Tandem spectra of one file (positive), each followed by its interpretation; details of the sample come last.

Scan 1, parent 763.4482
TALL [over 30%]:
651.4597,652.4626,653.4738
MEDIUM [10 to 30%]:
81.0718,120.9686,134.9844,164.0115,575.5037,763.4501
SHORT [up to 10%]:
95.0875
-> Unknown. It comes off at 5.6 min.

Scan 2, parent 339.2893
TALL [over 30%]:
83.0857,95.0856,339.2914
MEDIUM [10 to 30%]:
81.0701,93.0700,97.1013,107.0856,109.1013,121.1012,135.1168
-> The ion is C21H39O3+. May be an in-source fragment. Estimated probability 1.00. It comes off at 5.7 min.

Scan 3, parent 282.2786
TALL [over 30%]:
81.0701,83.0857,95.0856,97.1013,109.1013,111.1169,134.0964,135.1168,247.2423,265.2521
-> Fragment formulas: 247.2423 C18H31+, 135.1168 C10H15+, 97.1013 C7H13+, 95.0856 C7H11+, 83.0857 C6H11+, 81.0701 C6H9+. The ion is C18H36NO+. Estimated probability 1.00. It comes off at 5.7 min.

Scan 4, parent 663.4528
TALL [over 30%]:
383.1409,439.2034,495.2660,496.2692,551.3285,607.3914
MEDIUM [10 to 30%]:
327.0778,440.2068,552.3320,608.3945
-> Fragments: 551.3285 C34H48O4P+, 495.2660 C30H40O4P+, 439.2034 C26H32O4P+. Tris(2,4-di-tert-butylphenyl)phosphate, C42H63O4P, [M+H]+, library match (level 2). SMILES CC(C)(C)c1ccc(OP(=O)(Oc2ccc(C(C)(C)C)cc2C(C)(C)C)Oc2ccc(C(C)(C)C)cc2C(C)(C)C)c(C(C)(C)C)c1. It comes off at 5.8 min.

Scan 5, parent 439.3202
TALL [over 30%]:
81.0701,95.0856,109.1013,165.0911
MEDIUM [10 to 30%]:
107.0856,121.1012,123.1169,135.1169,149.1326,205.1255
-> The ion is C29H43O3+. Estimated probability 1.00. It comes off at 5.9 min.
Candidates, with the chance of each: 15% CC(=CCCC(C)=CCCC1(C)CCc2c(C)c(O)c(C)c(C)c2O1)CCC=C(CO)CO as [M+H-H2O]+ | 4% CC(=CCCC(C)=CCCC1(C)CCc2c(C)c(O)c(C)c(C)c2O1)CCC=C1COC1 as [M+H]+ | 4% CC(=CCCC(C)=CCCC(C)(O)CCc1c(C)c(O)c(C)c(C)c1O)CCC=C1COC1 as [M+H-H2O]+ | 77% something else

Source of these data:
Organism or sample type: Zea mays
Instrument: Q-Exactive
Preparation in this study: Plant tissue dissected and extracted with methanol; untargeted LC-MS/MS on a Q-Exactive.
Material: corn plant tissue
Treatment: untreated control
Extract: methanol
Project: Corn-Bacillus Interaction V
Accession: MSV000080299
